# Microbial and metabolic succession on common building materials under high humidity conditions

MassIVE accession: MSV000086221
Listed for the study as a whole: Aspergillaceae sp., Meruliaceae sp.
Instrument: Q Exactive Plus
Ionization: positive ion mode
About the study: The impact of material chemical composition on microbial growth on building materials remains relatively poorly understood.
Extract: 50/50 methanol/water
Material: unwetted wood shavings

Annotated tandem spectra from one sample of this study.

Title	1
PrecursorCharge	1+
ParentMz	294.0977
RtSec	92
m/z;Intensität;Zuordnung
57.0855;30;
111.0073;41;C5H3O3+
115.0390;84;C5H7O3+
129.0187;141;C5H5O4+
144.0314;41;
145.8534;45;
157.0493;999;C7H9O4+
162.0546;38;
164.0717;46;
199.0732;42;
220.0962;57;C12H14NO3+
233.0122;48;
244.0605;88;C13H10NO4+
248.0919;229;C13H14NO4+
276.0865;163;C14H14NO5+
294.0954;462;C14H16NO6+ precursor
ID: Tentative composition C14H16NO6+.

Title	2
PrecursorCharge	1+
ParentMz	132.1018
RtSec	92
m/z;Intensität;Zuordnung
61.0397;20;
69.0698;73;C5H9+
72.9370;88;
86.0962;999;C5H12N+
87.0995;52;
105.0697;196;
113.9635;61;
115.9637;23;
132.1017;145;C6H14NO2+ precursor
ID: Likely formula C6H13NO2 ([M+H]+, ion C6H14NO2+).
Candidates for C6H13NO2 [M+H]+, with the chance of each: Leucine, CC(C)CC(N)C(=O)O, p=15%; Isoleucine, CCC(C)C(N)C(=O)O, p=4%; Norleucine, CCCCC(N)C(=O)O, p=4%; none of these, p=77%

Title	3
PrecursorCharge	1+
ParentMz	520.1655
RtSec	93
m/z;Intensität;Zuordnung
71.0125;43;C3H3O2+
71.0489;34;
85.0283;94;C4H5O2+
97.0282;68;C5H5O2+
162.0551;35;
164.0702;63;C9H10NO2+
176.0703;241;C10H10NO2+
181.0491;32;
194.0805;44;C10H12NO3+
198.0760;83;C9H12NO4+
208.0601;273;C10H10NO4+
210.0760;63;C10H12NO4+
217.0857;28;
218.0794;54;
222.0757;742;C11H12NO4+
224.0914;59;C11H14NO4+
227.0701;64;C14H11O3+
234.0759;30;
244.0965;114;C14H14NO3+
245.0805;47;C14H13O4+
262.0700;33;
262.1065;68;C14H16NO4+
264.0859;277;C13H14NO5+
280.1173;37;
290.1009;122;C15H16NO5+
298.1277;108;C14H20NO6+
308.1126;100;C15H18NO6+
326.1232;66;C15H20NO7+
344.1330;999;C15H22NO8+
345.1364;72;
374.1071;136;C15H20NO10+
ID: Composition C21H30NO14+; not identified further.

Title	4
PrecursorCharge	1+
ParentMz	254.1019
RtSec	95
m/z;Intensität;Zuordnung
131.0490;55;C9H7O+
149.0596;60;C9H9O2+
161.0595;30;
163.0751;83;C10H11O2+
164.0699;62;C9H10NO2+
173.0595;100;C11H9O2+
175.0752;88;C11H11O2+
176.0696;57;C10H10NO2+
177.0546;80;C10H9O3+
178.0858;118;C10H12NO2+
190.0501;100;C10H8NO3+
190.0860;999;C11H12NO2+
191.0700;119;C11H11O3+
191.0890;54;
192.1012;47;C11H14NO2+
197.0553;40;
201.0547;79;C12H9O3+
208.0604;41;C10H10NO4+
208.0965;484;C11H14NO3+
209.0995;41;
219.0651;113;C12H11O4+
222.0755;35;
224.0915;137;C11H14NO4+
236.0559;129;
236.0912;685;C12H14NO4+
237.0952;56;
254.1018;744;C12H16NO5+ precursor
ID: Likely formula C12H15NO5 ([M+H]+, ion C12H16NO5+).

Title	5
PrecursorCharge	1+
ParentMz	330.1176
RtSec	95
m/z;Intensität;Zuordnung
97.0284;90;C5H5O2+
98.9842;80;
110.0709;63;
149.0593;72;C9H9O2+
152.0707;105;C8H10NO2+
161.0593;61;C10H9O2+
162.0546;88;C9H8NO2+
164.0703;249;C9H10NO2+
176.0704;647;C10H10NO2+
177.0543;72;C10H9O3+
181.0495;133;C9H9O4+
188.0706;124;C11H10NO2+
194.0808;92;C10H12NO3+
198.0756;201;C9H12NO4+
200.0706;62;C12H10NO2+
201.0545;83;C12H9O3+
203.0694;61;C12H11O3+
208.0603;310;C10H10NO4+
210.0757;143;C10H12NO4+
218.0811;108;C12H12NO3+
222.0758;999;C11H12NO4+
224.0921;83;C11H14NO4+
230.0810;249;C13H12NO3+
231.0651;75;C13H11O4+
234.0765;100;C12H12NO4+
246.0757;64;C13H12NO4+
248.0911;382;C13H14NO4+
252.0868;66;C12H14NO5+
258.0758;65;C14H12NO4+
264.0867;346;C13H14NO5+
266.1021;150;C13H16NO5+
276.0860;201;C14H14NO5+
284.1124;328;C13H18NO6+
294.0968;275;C14H16NO6+
312.1077;81;C14H18NO7+
330.1175;836;C14H20NO8+ precursor
ID: Likely formula C14H19NO8 ([M+H]+, ion C14H20NO8+).

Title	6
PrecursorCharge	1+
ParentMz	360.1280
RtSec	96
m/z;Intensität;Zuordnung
85.0281;44;C4H5O2+
124.0754;31;
140.0705;397;C7H10NO2+
152.0704;117;C8H10NO2+
162.0543;94;C9H8NO2+
164.0703;98;C9H10NO2+
176.0705;490;C10H10NO2+
177.0540;32;
178.0855;46;C10H12NO2+
179.0898;35;
181.0495;54;C9H9O4+
188.0706;48;C11H10NO2+
194.0812;67;C10H12NO3+
198.0754;79;C9H12NO4+
201.0544;45;C12H9O3+
202.0501;36;
208.0601;179;C10H10NO4+
210.0759;72;C10H12NO4+
215.0700;46;C13H11O3+
218.0808;77;C12H12NO3+
222.0760;999;C11H12NO4+
223.0789;39;
224.0910;98;C11H14NO4+
225.0948;134;
234.0757;66;C12H12NO4+
242.0806;67;C14H12NO3+
260.0921;126;C14H14NO4+
264.0865;188;C13H14NO5+
276.0869;30;
278.1021;52;C14H16NO5+
288.0871;69;C15H14NO5+
296.1118;35;
306.0968;59;C15H16NO6+
314.1230;177;C14H20NO7+
324.1074;97;C15H18NO7+
360.1282;435;C15H22NO9+ precursor
ID: Likely formula C15H21NO9 ([M+H]+, ion C15H22NO9+).

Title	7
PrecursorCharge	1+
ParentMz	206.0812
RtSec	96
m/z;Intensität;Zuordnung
55.0181;55;C3H3O+
59.0492;25;C3H7O+
61.0284;20;
70.0652;32;C4H8N+
71.0489;21;C4H7O+
73.0284;60;C3H5O2+
73.0648;41;
75.0441;28;C3H7O2+
83.0127;249;C4H3O2+
85.0285;32;C4H5O2+
87.0441;129;C4H7O2+
98.0600;70;C5H8NO+
99.0440;143;C5H7O2+
101.0233;70;C4H5O3+
111.0076;133;C5H3O3+
115.0390;265;C5H7O3+
117.0697;17;
129.0179;25;
133.0646;16;
137.0594;31;C8H9O2+
141.0122;16;
143.0338;85;
145.0645;17;
146.0813;20;
147.0446;32;C9H7O2+
149.0233;68;C8H5O3+
160.0605;60;
161.0596;211;C10H9O2+
165.0554;27;C9H9O3+
179.0706;15;
188.0705;508;C11H10NO2+
189.0542;17;
189.0738;25;
206.0813;999;C11H12NO3+ precursor
ID: Composition C11H12NO3+; not identified further.

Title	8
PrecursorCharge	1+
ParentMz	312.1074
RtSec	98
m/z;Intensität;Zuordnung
86.0961;58;C5H12N+
91.0541;926;C7H7+
110.0712;31;
149.0231;451;C8H5O3+
152.0708;63;C8H10NO2+
156.0768;29;
162.0555;28;
176.0708;68;C10H10NO2+
181.0494;30;
188.0713;72;C11H10NO2+
198.0762;25;
203.0702;54;C12H11O3+
208.0598;117;C10H10NO4+
220.0967;47;C12H14NO3+
222.0763;111;C11H12NO4+
224.0924;22;
230.0811;66;C13H12NO3+
234.0758;55;C12H12NO4+
248.0911;281;C13H14NO4+
266.0770;141;C13H14O6+•
266.1024;56;C13H16NO5+
276.0596;21;
276.0870;43;C14H14NO5+
294.0968;999;C14H16NO6+
295.1012;81;
312.1094;264;C14H18NO7+ precursor
ID: Likely formula C14H17NO7 ([M+H]+, ion C14H18NO7+).

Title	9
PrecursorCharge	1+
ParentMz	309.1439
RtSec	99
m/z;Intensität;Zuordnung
70.0652;582;C4H8N+
112.0757;186;C6H10NO+
177.0914;29;
187.0752;999;C12H11O2+
188.0699;24;
190.0505;24;
204.0654;33;
204.1021;320;C12H14NO2+
218.0812;124;C12H12NO3+
246.0758;26;
246.1123;309;C14H16NO3+
250.1073;153;C13H16NO4+
262.1083;28;
263.1389;428;C14H19N2O3+
264.0877;35;
290.1026;72;
292.0818;135;
309.1450;443;C15H21N2O5+ precursor
ID: Composition C15H21N2O5+; not identified further.

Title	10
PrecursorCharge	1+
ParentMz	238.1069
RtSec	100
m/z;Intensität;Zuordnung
58.0653;33;
105.0333;31;
131.0851;27;
135.0438;29;
139.0386;52;C7H7O3+
146.0597;60;C9H8NO+
152.0704;117;C8H10NO2+
157.0645;60;C11H9O+
159.0804;30;
161.0601;27;
163.0748;46;C10H11O2+
164.0702;211;C9H10NO2+
174.0548;68;C10H8NO2+
175.0406;31;
175.0751;547;C11H11O2+
176.0796;37;
177.0906;29;
178.0861;19;
179.0706;28;
181.0491;50;C9H9O4+
191.0560;46;
192.0652;509;C10H10NO3+
192.1015;886;C11H14NO2+
193.0691;47;
193.1048;67;
194.1172;217;C11H16NO2+
195.1207;26;
219.0837;20;
220.0601;660;
220.0950;20;
221.0626;47;
221.0808;96;C12H13O4+
238.1069;999;C12H16NO4+ precursor
ID: Likely formula C12H15NO4 ([M+H]+, ion C12H16NO4+).

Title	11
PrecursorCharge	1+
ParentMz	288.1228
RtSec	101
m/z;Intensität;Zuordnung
119.0851;62;
123.0438;553;C7H7O2+
137.0593;71;C8H9O2+
143.0490;126;C10H7O+
146.0597;38;
150.0547;22;
152.0706;33;
161.0593;526;C10H9O2+
162.0637;20;
164.0702;999;C9H10NO2+
165.0741;61;
167.0702;54;
169.0970;38;
186.0757;577;
187.0793;131;
193.0859;66;
270.0822;43;
271.0958;273;C16H15O4+
288.1230;204;C16H18NO4+ precursor
ID: Tentative: Tetrahydropapaveroline (C16H17NO4, [M+H]+), Oc1ccc(CC2NCCc3cc(O)c(O)cc32)cc1O, or a close isomer.

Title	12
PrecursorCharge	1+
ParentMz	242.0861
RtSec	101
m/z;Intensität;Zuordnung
55.0182;74;C3H3O+
58.0652;21;
61.0286;63;C2H5O2+
71.0490;45;C4H7O+
72.0807;171;
73.0283;242;C3H5O2+
73.0838;65;
75.0438;96;C3H7O2+
83.0126;579;C4H3O2+
85.0284;61;C4H5O2+
87.0440;396;C4H7O2+
99.0439;442;C5H7O2+
101.0232;343;C4H5O3+
111.0075;710;C5H3O3+
115.0388;999;C5H7O3+
119.0339;43;C4H7O4+
129.0180;302;C5H5O4+
133.0494;137;C5H9O4+
137.0598;41;
143.0337;733;C6H7O4+
152.0416;64;
161.0442;171;C6H9O5+
176.0706;40;
177.0738;115;
178.0500;55;
195.0650;35;
195.0846;40;
196.0676;77;
223.0794;41;
224.0544;66;
224.0911;40;
ID: Likely formula C7H12O8 ([M+NH4]+, ion C7H16NO8+).

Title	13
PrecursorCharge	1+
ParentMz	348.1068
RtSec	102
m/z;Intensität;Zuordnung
75.0260;82;
123.0437;78;C7H7O2+
152.0708;44;C8H10NO2+
162.0546;57;C9H8NO2+
174.0548;139;C10H8NO2+
181.0496;36;
198.0762;27;
208.0601;29;
284.0913;832;C16H14NO4+
285.0949;84;
287.2218;33;
303.1082;91;
330.0964;999;C17H16NO6+
331.0994;121;
ID: Likely formula C17H17NO7 ([M+H]+, ion C17H18NO7+).

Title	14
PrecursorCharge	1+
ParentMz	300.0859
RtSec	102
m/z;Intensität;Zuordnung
164.0704;199;C9H10NO2+
236.0704;144;C15H10NO2+
282.0757;999;C16H12NO4+
283.0790;93;
ID: Likely formula C16H13NO5 ([M+H]+, ion C16H14NO5+).

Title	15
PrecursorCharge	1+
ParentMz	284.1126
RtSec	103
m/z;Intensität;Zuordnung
137.0593;21;
149.0596;40;C9H9O2+
152.0568;68;
153.0545;26;
162.0546;43;C9H8NO2+
163.0752;35;
170.0599;24;
175.0754;71;C11H11O2+
176.0701;42;C10H10NO2+
190.0861;334;C11H12NO2+
191.0700;78;C11H11O3+
195.0651;24;
202.0861;999;C12H12NO2+
203.0707;21;
203.0899;77;
204.1019;72;C12H14NO2+
208.0603;278;C10H10NO4+
208.0942;35;
209.0637;21;
219.0846;107;
220.0974;140;C12H14NO3+
221.0805;32;
222.0756;39;
236.0915;353;C12H14NO4+
237.0953;58;
238.1072;312;C12H16NO4+
239.1104;23;
248.0915;519;C13H14NO4+
249.0956;47;
253.0862;24;
266.1025;54;C13H16NO5+
284.1128;406;C13H18NO6+ precursor
ID: Likely formula C13H17NO6 ([M+H]+, ion C13H18NO6+).

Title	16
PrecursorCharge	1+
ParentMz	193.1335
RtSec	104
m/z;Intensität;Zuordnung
72.0807;134;C4H10N+
105.0334;357;C7H5O+
133.0649;42;C9H9O+
156.0442;35;
161.0597;76;
174.0548;605;
175.0583;159;
176.1068;999;C11H14NO+
177.1103;60;
193.1333;320;C11H17N2O+ precursor
ID: Likely formula C11H16N2O ([M+H]+, ion C11H17N2O+).
Candidates for C11H16N2O [M+H]+, with the chance of each: Aminobutyl benzamide, NCCCCNC(=O)c1ccccc1, p=25%; none of these, p=75%

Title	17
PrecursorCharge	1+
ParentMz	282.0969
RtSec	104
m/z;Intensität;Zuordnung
136.0618;21;
173.0596;70;C11H9O2+
176.0702;43;C10H10NO2+
208.0598;29;
218.0809;999;C12H12NO3+
219.0643;43;C12H11O4+
219.0842;70;
222.0757;74;C11H12NO4+
236.0914;185;C12H14NO4+
264.0863;48;C13H14NO5+
282.0970;387;C13H16NO6+ precursor
ID: Likely formula C13H15NO6 ([M+H]+, ion C13H16NO6+).

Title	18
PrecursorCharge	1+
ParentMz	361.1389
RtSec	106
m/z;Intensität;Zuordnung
124.0757;43;C7H10NO+
136.0757;24;
140.0706;999;C7H10NO2+
141.0739;31;
150.0551;61;C8H8NO2+
152.0706;158;C8H10NO2+
166.0863;60;C9H12NO2+
176.0707;227;C10H10NO2+
222.0761;822;C11H12NO4+
223.0798;40;
270.1128;39;
297.1237;53;C17H17N2O3+
299.1389;23;
300.1226;71;C17H18NO4+
317.1489;30;
343.1297;42;C18H19N2O5+
361.1384;233;C18H21N2O6+ precursor
ID: Likely formula C18H20N2O6 ([M+H]+, ion C18H21N2O6+).
